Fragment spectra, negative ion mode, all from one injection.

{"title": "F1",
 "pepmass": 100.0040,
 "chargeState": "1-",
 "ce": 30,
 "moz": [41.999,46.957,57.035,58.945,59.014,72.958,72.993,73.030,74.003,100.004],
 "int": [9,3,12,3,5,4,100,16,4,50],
 "label": ["CNO- (C2H2O2 lost)","","","","","","C2HO3- (HCN lost)","","","C3H2NO3- (precursor)"]}
Interpretation: Ion C3H2NO3-, likely [M-H]- of C3H3NO3; structure open. Observed at 0.1 min.
Chance of each structure for C3H3NO3 [M-H]-: 2-cyano-2-hydroxyacetic acid, N#CC(O)C(=O)O (in silico): 15% | [C-]#[N+]C(O)C(=O)O (in silico): 5% | other: 80%

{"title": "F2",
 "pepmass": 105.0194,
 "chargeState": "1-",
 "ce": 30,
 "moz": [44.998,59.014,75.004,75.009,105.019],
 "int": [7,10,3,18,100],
 "label": ["CHO2- (C2H4O2 lost)","C2H3O2- (CH2O2 lost)","","C2H3O3- (CH2O lost)","C3H5O4- (precursor)"]}
Interpretation: The ion is C3H5O4-. Another ion of the same compound would help confirm this. Observed at 0.1 min.

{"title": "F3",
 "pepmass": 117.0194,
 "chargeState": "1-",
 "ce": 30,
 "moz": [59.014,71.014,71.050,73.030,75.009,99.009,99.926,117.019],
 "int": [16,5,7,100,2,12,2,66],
 "label": ["C2H3O2- (C2H2O2 lost)","C3H3O2- (CH2O2 lost)","","C3H5O2- (CO2 lost)","","C4H3O3- (H2O lost)","","C4H5O4- (precursor)"]}
Interpretation: The ion is C4H5O4-. Observed at 0.1 min.

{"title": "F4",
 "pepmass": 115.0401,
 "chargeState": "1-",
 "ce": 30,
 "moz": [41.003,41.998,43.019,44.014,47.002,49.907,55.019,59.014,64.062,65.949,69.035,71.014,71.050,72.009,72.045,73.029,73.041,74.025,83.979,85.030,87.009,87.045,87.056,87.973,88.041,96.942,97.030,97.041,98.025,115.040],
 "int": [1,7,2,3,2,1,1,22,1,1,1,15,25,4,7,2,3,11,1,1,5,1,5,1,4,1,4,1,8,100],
 "label": ["C2HO- (C3H6O2 lost)","","C2H3O- (C3H4O2 lost)","","","","C3H3O- (C2H4O2 lost)","C2H3O2- (C3H4O lost)","","","C4H5O- (CH2O2 lost)","C3H3O2- (C2H4O lost)","C4H7O- (CO2 lost)","","","C3H5O2- (C2H2O lost)","","","","C4H5O2- (CH2O lost)","C3H3O3- (C2H4 lost)","C4H7O2- (CO lost)","","","","","C5H5O2- (H2O lost)","","","C5H7O3- (precursor)"]}
Interpretation: The ion is C5H7O3-. Likely class: Fatty Acyls. Observed at 0.1 min.

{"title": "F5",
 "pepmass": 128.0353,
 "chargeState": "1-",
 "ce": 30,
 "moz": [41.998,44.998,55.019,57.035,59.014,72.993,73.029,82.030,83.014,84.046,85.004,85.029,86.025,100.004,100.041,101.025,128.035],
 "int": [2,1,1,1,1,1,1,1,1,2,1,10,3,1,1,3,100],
 "label": ["CNO- (C4H6O2 lost)","CHO2- (C4H5NO lost)","C3H3O- (C2H3NO2 lost)","C3H5O- (C2HNO2 lost)","C2H3O2- (C3H3NO lost)","C2HO3- (C3H5N lost)","C3H5O2- (C2HNO lost)","C4H4NO- (CH2O2 lost)","C4H3O2- (CH3NO lost)","C4H6NO- (CO2 lost)","","C4H5O2- (HNCO lost)","C3H4NO2- (C2H2O lost)","C3H2NO3- (C2H4 lost)","C4H6NO2- (CO lost)","C4H5O3- (HCN lost)","C5H6NO3- (precursor)"]}
Interpretation: The ion is C5H6NO3-. Observed at 0.2 min.

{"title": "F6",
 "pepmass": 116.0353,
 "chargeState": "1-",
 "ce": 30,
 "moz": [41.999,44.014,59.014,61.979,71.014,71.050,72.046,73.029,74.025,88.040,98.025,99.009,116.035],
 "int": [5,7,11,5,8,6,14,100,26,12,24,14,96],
 "label": ["CNO- (C3H6O2 lost)","CH2NO- (C3H4O2 lost)","C2H3O2- (C2H3NO lost)","","C3H3O2- (CH3NO lost)","","C3H6NO- (CO2 lost)","C3H5O2- (HNCO lost)","C2H4NO2- (C2H2O lost)","C3H6NO2- (CO lost)","C4H4NO2- (H2O lost)","C4H3O3- (NH3 lost)","C4H6NO3- (precursor)"]}
Interpretation: Ion C4H6NO3-, likely [M-H]- of C4H7NO3; structure open. Observed at 0.2 min.
Chance of each structure for C4H7NO3 [M-H]-: Succinamic acid, NC(=O)CCC(=O)O: 10% | other: 90%

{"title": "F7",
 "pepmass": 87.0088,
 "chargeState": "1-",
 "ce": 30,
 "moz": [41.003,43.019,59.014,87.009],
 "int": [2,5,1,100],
 "label": ["C2HO- (CH2O2 lost)","C2H3O- (CO2 lost)","C2H3O2- (CO lost)","C3H3O3- (precursor)"]}
Interpretation: The ion is C3H3O3-. Observed at 0.3 min.

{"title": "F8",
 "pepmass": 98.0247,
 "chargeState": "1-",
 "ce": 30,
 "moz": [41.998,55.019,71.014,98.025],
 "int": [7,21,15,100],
 "label": ["CNO- (C3H4O lost)","C3H3O- (HNCO lost)","C3H3O2- (HCN lost)","C4H4NO2- (precursor)"]}
Interpretation: The ion is C4H4NO2-. Observed at 0.4 min.

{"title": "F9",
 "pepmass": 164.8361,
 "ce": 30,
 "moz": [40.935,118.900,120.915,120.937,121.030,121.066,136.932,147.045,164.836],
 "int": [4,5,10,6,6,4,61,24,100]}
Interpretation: No confident match or formula. Observed at 0.5 min.

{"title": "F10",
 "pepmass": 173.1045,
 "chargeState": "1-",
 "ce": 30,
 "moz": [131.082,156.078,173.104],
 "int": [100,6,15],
 "label": ["C5H11N2O2- (CH2N2 lost)","C6H10N3O2- (NH3 lost)","C6H13N4O2- (precursor)"]}
Interpretation: Best structure, with high confidence: Arginine, NC(N)=NCCCC(N)C(=O)O (C6H14N4O2, [M-H]-). Likely class: Carboxylic acids and derivatives. Observed at 0.5 min.
Chance of each structure for C6H14N4O2 [M-H]-: Arginine, NC(N)=NCCCC(N)C(=O)O: 92% | other: 8%

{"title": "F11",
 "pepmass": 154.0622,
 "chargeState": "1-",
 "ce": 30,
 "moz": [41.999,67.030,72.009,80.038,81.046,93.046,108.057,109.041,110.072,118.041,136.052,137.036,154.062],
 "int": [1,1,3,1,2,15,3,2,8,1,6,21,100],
 "label": ["CNO-","C3H3N2- (C3H5NO2 lost)","C2H2NO2- (C4H6N2 lost)","","C4H5N2- (piece *Cc1c[nH]cn1)","C5H5N2- (CH3NO2 lost)","C5H6N3- (CH2O2 lost)","C5H5N2O- (CH3NO lost)","C5H8N3- (CO2 lost)","","C6H6N3O- (H2O lost)","C6H5N2O2- (NH3 lost)","C6H8N3O2- (precursor)"]}
Interpretation: C6H9N3O2, seen as [M-H]-. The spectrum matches histidine, NC(Cc1c[nH]cn1)C(=O)O (MSI level 2). Isomers are not excluded. Compound class: Carboxylic acids and derivatives. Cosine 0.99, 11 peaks. Observed at 0.6 min.

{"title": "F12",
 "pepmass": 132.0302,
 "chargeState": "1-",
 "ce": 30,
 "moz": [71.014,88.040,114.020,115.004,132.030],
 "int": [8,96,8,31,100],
 "label": ["C3H3O2- (CH3NO2 lost)","C3H6NO2- (CO2 lost)","C4H4NO3- (H2O lost)","C4H3O4- (NH3 lost)","C4H6NO4- (precursor)"]}
Interpretation: Best structure, with high confidence: Aspartic acid, NC(CC(=O)O)C(=O)O (C4H7NO4, [M-H]-). Likely class: Carboxylic acids and derivatives. Observed at 0.6 min.
Chance of each structure for C4H7NO4 [M-H]-: Aspartic acid, NC(CC(=O)O)C(=O)O: 97% | other: 3%

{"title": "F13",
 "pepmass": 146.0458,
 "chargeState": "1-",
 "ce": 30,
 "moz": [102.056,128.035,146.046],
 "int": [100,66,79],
 "label": ["C4H8NO2- (CO2 lost)","C5H6NO3- (H2O lost)","C5H8NO4- (precursor)"]}
Interpretation: Best structure, with high confidence: glutamic acid, NC(CCC(=O)O)C(=O)O (C5H9NO4, [M-H]-). Likely class: Carboxylic acids and derivatives. Observed at 0.6 min.
Chance of each structure for C5H9NO4 [M-H]-: glutamic acid, NC(CCC(=O)O)C(=O)O: 96% | other: 4%

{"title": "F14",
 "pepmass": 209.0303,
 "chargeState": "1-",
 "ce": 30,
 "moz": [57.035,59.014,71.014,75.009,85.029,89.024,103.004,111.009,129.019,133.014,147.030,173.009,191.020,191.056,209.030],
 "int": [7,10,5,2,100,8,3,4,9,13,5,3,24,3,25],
 "label": ["C3H5O-","C2H3O2- acetate or sugar cross-ring ion","C3H3O2-","C2H3O3-","C4H5O2-","C3H5O3-","C3H3O4-","","C5H5O4- (CH4O4 lost)","C4H5O5- (piece *C(O)C(O)C(O)C(=O)O)","C5H7O5- (CH2O3 lost)","","C6H7O7- (H2O lost)","","C6H9O8- (precursor)"]}
Interpretation: C6H10O8, seen as [M-H]-. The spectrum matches Mucic acid, O=C(O)C(O)C(O)C(O)C(O)C(=O)O (MSI level 2). A positional isomer or stereoisomer could give the same spectrum. (Organooxygen compounds). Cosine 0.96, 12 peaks. Observed at 0.6 min.

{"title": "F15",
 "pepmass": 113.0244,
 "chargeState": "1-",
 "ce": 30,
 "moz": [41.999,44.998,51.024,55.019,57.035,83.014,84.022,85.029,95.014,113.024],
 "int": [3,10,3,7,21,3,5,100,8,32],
 "label": ["","CHO2- (C4H4O lost)","","C3H3O- (C2H2O2 lost)","C3H5O- (C2O2 lost)","","","C4H5O2- (CO lost)","C5H3O2- (H2O lost)","C5H5O3- (precursor)"]}
Interpretation: The ion is C5H5O3-. May be an in-source fragment. Observed at 0.6 min.

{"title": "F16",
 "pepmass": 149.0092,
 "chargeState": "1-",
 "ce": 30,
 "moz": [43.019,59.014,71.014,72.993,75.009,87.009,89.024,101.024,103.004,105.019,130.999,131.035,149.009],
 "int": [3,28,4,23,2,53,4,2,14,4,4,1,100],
 "label": ["C2H3O-","C2H3O2- acetate or sugar cross-ring ion","","C2HO3- (C2H4O3 lost)","C2H3O3- (C2H2O3 lost)","C3H3O3- (CH2O3 lost)","","","C3H3O4- (CH2O2 lost)","C3H5O4- (CO2 lost)","C4H3O5- (H2O lost)","","C4H5O6- (precursor)"]}
Interpretation: Tartaric acid, C4H6O6, [M-H]-, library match (level 2). SMILES C(=O)(O)C(O)C(O)C(=O)O. Belongs to Organic oxygen compounds > Organooxygen compounds. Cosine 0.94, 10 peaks. Observed at 0.7 min.

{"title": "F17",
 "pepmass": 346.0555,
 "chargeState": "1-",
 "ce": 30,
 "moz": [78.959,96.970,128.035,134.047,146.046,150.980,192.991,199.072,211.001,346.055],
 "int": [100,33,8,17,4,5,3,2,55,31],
 "label": ["O3P-","H2O4P-","C5H6NO3-","C5H4N5-","","C3H4O5P-","","","C5H8O7P-","C10H13N5O7P- (precursor)"]}
Interpretation: 3'-AMP, Nc1ncnc2c1ncn2C1OC(CO)C(OP(=O)(O)O)C1O or a close isomer (C10H14N5O7P, [M-H]-). Likely class: Purine nucleotides. Observed at 0.7 min.
Chance of each structure for C10H14N5O7P [M-H]-: 2'-Adenylic acid, Nc1ncnc2c1ncn2C1OC(CO)C(O)C1OP(=O)(O)O: 30% | 3'-AMP, Nc1ncnc2c1ncn2C1OC(CO)C(OP(=O)(O)O)C1O: 30% | adenosine 5'-monophosphate, Nc1ncnc2c1ncn2C1OC(COP(=O)(O)O)C(O)C1O: 5% | Nc1ncnc2c1ncn2C1OC(CO)C2OP(O)(O)(O)OC21: 4% | other: 31%

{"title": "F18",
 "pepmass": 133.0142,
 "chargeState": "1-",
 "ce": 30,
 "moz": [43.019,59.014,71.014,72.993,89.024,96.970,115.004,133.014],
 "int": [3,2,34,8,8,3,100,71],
 "label": ["C2H3O- (C2H2O4 lost)","C2H3O2- acetate or sugar cross-ring ion","C3H3O2- (CH2O3 lost)","C2HO3- (C2H4O2 lost)","C3H5O3- (CO2 lost)","","C4H3O4- (H2O lost)","C4H5O5- (precursor)"]}
Interpretation: C4H6O5, seen as [M-H]-. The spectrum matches Malic acid, O=C(O)CC(O)C(=O)O (MSI level 2). No standard was run, so an isomer is possible. Belongs to Hydroxy acids and derivatives. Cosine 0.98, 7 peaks. Observed at 0.7 min.

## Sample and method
Species: Lacticaseibacillus casei
MS platform: Thermo Orbitrap Exploris 120
Run details: time: 2 hours; medium: MRS; genotype: evolved strain; method: negative ion mode, reversed phase; material: bacterial cells; treatment: hydrogen peroxide oxidative stress; dose: 1.5 mM
Dataset: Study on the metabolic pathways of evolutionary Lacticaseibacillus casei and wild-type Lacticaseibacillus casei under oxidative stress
